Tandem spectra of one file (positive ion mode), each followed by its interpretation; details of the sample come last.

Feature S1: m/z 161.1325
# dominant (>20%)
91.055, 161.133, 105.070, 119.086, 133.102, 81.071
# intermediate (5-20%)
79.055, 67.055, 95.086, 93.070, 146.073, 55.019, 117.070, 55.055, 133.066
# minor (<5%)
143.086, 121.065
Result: Ion formula C12H17+; adduct and structure open. Elutes at 0.2 min.
Peaks:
  55.055 C4H7+ (loss of C8H10)
  67.055 C5H7+ (loss of C7H10)
  79.055 C6H7+ (loss of C6H10)
  81.071 C6H9+ (loss of C6H8)
  91.055 C7H7+ (loss of C5H10)
  93.070 C7H9+ (loss of C5H8)
  95.086 C7H11+ (loss of C5H6)
  105.070 C8H9+ (loss of C4H8)
  117.070 C9H9+ (loss of C3H8)
  119.086 C9H11+ (loss of C3H6)
  133.102 C10H13+ (loss of C2H4)
  161.133 C12H17+ (precursor)

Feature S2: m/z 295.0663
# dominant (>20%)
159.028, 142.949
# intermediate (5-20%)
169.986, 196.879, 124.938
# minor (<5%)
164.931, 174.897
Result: No confident match or formula. Elutes at 0.4 min.

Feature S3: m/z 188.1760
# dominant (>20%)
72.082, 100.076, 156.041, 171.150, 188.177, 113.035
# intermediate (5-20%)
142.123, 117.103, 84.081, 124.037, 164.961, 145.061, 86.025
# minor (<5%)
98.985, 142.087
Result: Likely formula C9H21N3O ([M+H]+, ion C9H22N3O+). Elutes at 0.5 min.
Peaks:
  72.082 C4H10N+ (loss of C5H12N2O)
  84.081 C5H10N+ (loss of C4H12N2O)
  100.076 C5H10NO+ (loss of C4H12N2)
  117.103 C5H13N2O+ (loss of C4H9N)
  142.123 C8H16NO+ (loss of CH6N2)
  171.150 C9H19N2O+ (loss of NH3)
  188.177 C9H22N3O+ (precursor)
Chance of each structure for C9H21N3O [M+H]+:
  N1-Acetylspermidine, CC(=O)NCCCNCCCCN 22%
  5-amino-N-(4-aminobutyl)pentanamide, NCCCCNC(=O)CCCCN 15%
  none of these 63%

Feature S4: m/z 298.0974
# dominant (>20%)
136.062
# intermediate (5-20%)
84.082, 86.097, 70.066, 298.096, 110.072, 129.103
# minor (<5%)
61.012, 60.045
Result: Tentative: 5'-methylthioadenosine (C11H15N5O3S, [M+H]+), CSCC1OC(n2cnc3c(N)ncnc32)C(O)C1O, or a close isomer. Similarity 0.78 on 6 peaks. Elutes at 2.1 min.
Peaks:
  61.012 C2H5S+
  136.062 C5H6N5+ (loss of C6H10O3S)
  298.096 C11H16N5O3S+ (precursor)

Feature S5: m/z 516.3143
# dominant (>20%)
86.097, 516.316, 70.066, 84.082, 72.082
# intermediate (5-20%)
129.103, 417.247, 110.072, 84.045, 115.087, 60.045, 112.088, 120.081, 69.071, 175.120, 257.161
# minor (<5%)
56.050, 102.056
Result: Likely formula C22H41N7O7 ([M+H]+, ion C22H42N7O7+). Elutes at 2.3 min.
Peaks:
  56.050 C3H6N+
  60.045 C2H6NO+
  69.071 C5H9+
  70.066 C4H8N+
  72.082 C4H10N+
  84.045 C4H6NO+
  84.082 C5H10N+
  86.097 C5H12N+
  102.056 C4H8NO2+
  110.072 C5H8N3+
  112.088 C5H10N3+
  115.087 C5H11N2O+
  120.081 C8H10N+
  129.103 C6H13N2O+
  175.120 C6H15N4O2+
  417.247 C17H33N6O6+ (loss of C5H9NO)
  516.316 C22H42N7O7+ (precursor)
Chance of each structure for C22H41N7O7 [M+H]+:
  CCC(C)C(NC(=O)C(N)CCC(=O)O)C(=O)NC(C(=O)NC(CCCNC(=N)N)C(=O)O)C(C)C (in silico) 9%
  CC(C)CC(NC(=O)C(N)CCC(=O)O)C(=O)NC(C(=O)NC(CCCNC(=N)N)C(=O)O)C(C)C (in silico) 3%
  none of these 88%

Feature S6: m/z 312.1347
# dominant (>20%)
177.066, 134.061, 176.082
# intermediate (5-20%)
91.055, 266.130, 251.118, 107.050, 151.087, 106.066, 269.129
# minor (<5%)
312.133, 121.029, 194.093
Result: Likely formula C17H17N3O3 ([M+H]+, ion C17H18N3O3+). Elutes at 2.4 min.
Peaks:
  91.055 C7H7+
  106.066 C7H8N+
  107.050 C7H7O+
  121.029 C7H5O2+ (loss of C10H13N3O)
  134.061 C8H8NO+ (loss of C9H10N2O2)
  151.087 C8H11N2O+ (loss of C9H7NO2)
  176.082 C9H10N3O+ (loss of C8H8O2)
  177.066 C9H9N2O2+ (loss of C8H9NO)
  194.093 C9H12N3O2+ (loss of C8H6O)
  251.118 C16H15N2O+ (loss of CH3NO2)
  266.130 C16H16N3O+ (loss of CH2O2)
  269.129 C16H17N2O2+ (loss of HNCO)
  312.133 C17H18N3O3+ (precursor)
Chance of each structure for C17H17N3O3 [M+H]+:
  CC(=NNC(=O)C(=O)NCc1ccccc1)c1ccccc1O (in silico) 10%
  N-benzyl-N'-[(E)-1-(4-hydroxyphenyl)ethylideneamino]oxamide, CC(=NNC(=O)C(=O)NCc1ccccc1)c1ccc(O)cc1 4%
  none of these 86%

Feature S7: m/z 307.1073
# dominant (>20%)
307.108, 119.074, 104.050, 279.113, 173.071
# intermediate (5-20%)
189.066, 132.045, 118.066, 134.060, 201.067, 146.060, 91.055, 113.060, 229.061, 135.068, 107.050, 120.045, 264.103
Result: Level 3: related to the [M+H]+ ion of Piperafizine B, O=c1[nH]c(=Cc2ccccc2)c(=O)[nH]c1=Cc1ccccc1, with +O (+15.9949 Da). Formula C18H14N2O3, [M+H]+. Probably an extra oxygen (hydroxylated or oxidized form); the site is not known. The formula is firmer than the structure. Elutes at 2.5 min.
Peaks:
  91.055 C7H7+
  104.050 C7H6N+
  107.050 C7H7O+
  118.066 C8H8N+ (loss of C10H7NO3)
  119.074 C8H9N+•
  120.045 C7H6NO+ (loss of C11H9NO2)
  132.045 C8H6NO+ (loss of C10H9NO2)
  134.060 C8H8NO+ (loss of C10H7NO2)
  135.068 C8H9NO+•
  146.060 C9H8NO+ (loss of C9H7NO2)
  173.071 C10H9N2O+ (loss of C8H6O2)
  189.066 C10H9N2O2+ (loss of C8H6O)
  201.067 C11H9N2O2+ (loss of C7H6O)
  229.061 C12H9N2O3+ (loss of C6H6)
  264.103 C17H14NO2+ (loss of HNCO)
  279.113 C17H15N2O2+ (loss of CO)
  307.108 C18H15N2O3+ (precursor)

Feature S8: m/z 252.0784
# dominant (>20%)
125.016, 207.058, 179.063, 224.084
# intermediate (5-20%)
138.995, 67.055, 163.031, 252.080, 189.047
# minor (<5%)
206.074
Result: Likely formula C13H14ClNO2 ([M+H]+, ion C13H15ClNO2+). Elutes at 2.6 min.
Peaks:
  67.055 C5H7+ (loss of C8H8ClNO2)
  125.016 C7H6Cl+ (loss of C6H9NO2)
  138.995 C7H4ClO+ (loss of C6H11NO)
  163.031 C10H8Cl+ (loss of C3H7NO2)
  179.063 C11H12Cl+ (loss of C2H3NO2)
  189.047 C12H10Cl+ (loss of CH5NO2)
  206.074 C12H13ClN+ (loss of CH2O2)
  207.058 C12H12ClO+ (loss of CH3NO)
  224.084 C12H15ClNO+ (loss of CO)
  252.080 C13H15ClNO2+ (precursor)
Chance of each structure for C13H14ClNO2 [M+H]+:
  N-[(1S)-1-(2-chlorophenyl)-2-oxocyclohexyl]formamide, O=CNC1(c2ccccc2Cl)CCCCC1=O (in silico) 17%
  none of these 83%

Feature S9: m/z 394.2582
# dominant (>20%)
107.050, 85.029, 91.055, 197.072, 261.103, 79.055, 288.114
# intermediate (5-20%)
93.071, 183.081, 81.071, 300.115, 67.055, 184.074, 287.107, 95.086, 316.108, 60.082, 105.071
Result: acylcarnitine; CAR 15:4;O; C22H35NO5; [M+H]+. Only the carbons, unsaturation and extra oxygens of the chain are known. Elutes at 2.8 min.
Peaks:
  60.082 C3H10N+
  67.055 C5H7+
  79.055 C6H7+
  81.071 C6H9+
  85.029 C4H5O2+
  91.055 C7H7+
  93.071 C7H9+
  95.086 C7H11+
  105.071 C8H9+
  107.050 C7H7O+
  183.081 C13H11O+
  184.074 C9H12O4+•

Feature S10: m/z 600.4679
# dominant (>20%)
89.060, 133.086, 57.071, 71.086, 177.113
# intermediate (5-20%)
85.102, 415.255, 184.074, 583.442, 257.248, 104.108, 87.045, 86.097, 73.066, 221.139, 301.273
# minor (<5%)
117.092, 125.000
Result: Ion formula C30H66NO10+; adduct and structure open. Elutes at 3.1 min.
Peaks:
  57.071 C4H9+
  71.086 C5H11+
  73.066 C4H9O+
  85.102 C6H13+
  87.045 C4H7O2+
  89.060 C4H9O2+
  117.092 C6H13O2+
  133.086 C6H13O3+
  177.113 C8H17O4+
  184.074 C9H12O4+•
  221.139 C10H21O5+
  257.248 C16H33O2+
  415.255 C18H39O10+ (loss of C12H27N)
  583.442 C30H63O10+ (loss of NH3)

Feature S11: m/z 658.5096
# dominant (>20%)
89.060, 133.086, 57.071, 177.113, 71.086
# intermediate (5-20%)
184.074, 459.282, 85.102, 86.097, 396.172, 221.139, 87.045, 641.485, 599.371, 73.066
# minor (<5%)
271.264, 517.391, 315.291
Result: Ion formula C33H72NO11+; adduct and structure open. Elutes at 3.2 min.
Peaks:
  57.071 C4H9+
  71.086 C5H11+
  73.066 C4H9O+
  85.102 C6H13+
  87.045 C4H7O2+
  89.060 C4H9O2+
  133.086 C6H13O3+
  177.113 C8H17O4+
  184.074 C9H12O4+•
  221.139 C10H21O5+
  271.264 C17H35O2+
  315.291 C19H39O3+
  459.282 C20H43O11+ (loss of C13H29N)
  641.485 C33H69O11+ (loss of NH3)

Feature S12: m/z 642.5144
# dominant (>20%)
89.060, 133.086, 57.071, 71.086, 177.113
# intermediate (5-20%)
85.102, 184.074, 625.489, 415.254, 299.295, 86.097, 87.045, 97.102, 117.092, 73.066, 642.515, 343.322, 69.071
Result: Ion formula C33H72NO10+; adduct and structure open. Elutes at 3.3 min.
Peaks:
  57.071 C4H9+
  69.071 C5H9+
  71.086 C5H11+
  73.066 C4H9O+
  85.102 C6H13+
  87.045 C4H7O2+
  89.060 C4H9O2+
  97.102 C7H13+
  117.092 C6H13O2+
  133.086 C6H13O3+
  177.113 C8H17O4+
  184.074 C9H12O4+•
  299.295 C19H39O2+
  343.322 C21H43O3+
  642.515 C33H72NO10+ (precursor)

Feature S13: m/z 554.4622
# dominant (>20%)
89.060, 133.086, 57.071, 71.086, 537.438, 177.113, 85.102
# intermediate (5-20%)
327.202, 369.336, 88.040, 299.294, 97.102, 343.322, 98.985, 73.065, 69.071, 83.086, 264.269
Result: Ion formula C29H64NO8+; adduct and structure open. Elutes at 3.3 min.
Peaks:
  57.071 C4H9+
  69.071 C5H9+
  71.086 C5H11+
  73.065 C4H9O+
  83.086 C6H11+
  85.102 C6H13+
  97.102 C7H13+
  537.438 C29H61O8+ (loss of NH3)

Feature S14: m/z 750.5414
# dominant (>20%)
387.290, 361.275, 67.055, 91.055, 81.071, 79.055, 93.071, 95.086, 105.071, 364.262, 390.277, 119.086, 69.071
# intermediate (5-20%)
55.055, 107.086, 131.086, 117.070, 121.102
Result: C43H76NO7P, [M+H]+: PE O-38:6 or an isomer (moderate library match). Only the total of carbons and double bonds is known. Elutes at 4.0 min.
Peaks:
  67.055 C5H7+
  79.055 C6H7+
  81.071 C6H9+
  91.055 C7H7+
  93.071 C7H9+
  95.086 C7H11+
  105.071 C8H9+
  107.086 C8H11+
  117.070 C9H9+
  119.086 C9H11+
  121.102 C9H13+
  131.086 C10H11+
  361.275 C23H37O3+
  364.262 C18H39NO4P+
  387.290 C25H39O3+
  390.277 C20H41NO4P+

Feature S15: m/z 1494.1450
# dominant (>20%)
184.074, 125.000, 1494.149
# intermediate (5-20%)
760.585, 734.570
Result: Not annotated. Elutes at 4.6 min.

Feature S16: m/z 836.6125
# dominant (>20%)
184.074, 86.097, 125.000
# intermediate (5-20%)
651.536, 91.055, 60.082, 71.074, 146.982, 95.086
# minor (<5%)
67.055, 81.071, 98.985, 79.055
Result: Ion formula C46H88NNaO8P+; adduct and structure open. Likely class: Glycerophospholipids. Another ion of the same compound would help confirm this. Elutes at 5.4 min.
Peaks:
  60.082 C3H10N+
  67.055 C5H7+
  79.055 C6H7+
  81.071 C6H9+
  86.097 C5H12N+
  91.055 C7H7+
  95.086 C7H11+
  146.982 C2H5NaO4P+

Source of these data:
Species: Mus musculus
Instrument: Q Exactive Plus
Preparation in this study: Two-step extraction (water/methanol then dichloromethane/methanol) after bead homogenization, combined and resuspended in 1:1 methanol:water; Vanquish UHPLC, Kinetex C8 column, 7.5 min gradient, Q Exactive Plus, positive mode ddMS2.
Health: influenza
Latitude and longitude as deposited: 35.19 N, 97.44 W
Method: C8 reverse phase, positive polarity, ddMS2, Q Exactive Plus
Material: lung tissue
Extract: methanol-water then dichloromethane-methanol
Treatment: influenza A virus infection
Study: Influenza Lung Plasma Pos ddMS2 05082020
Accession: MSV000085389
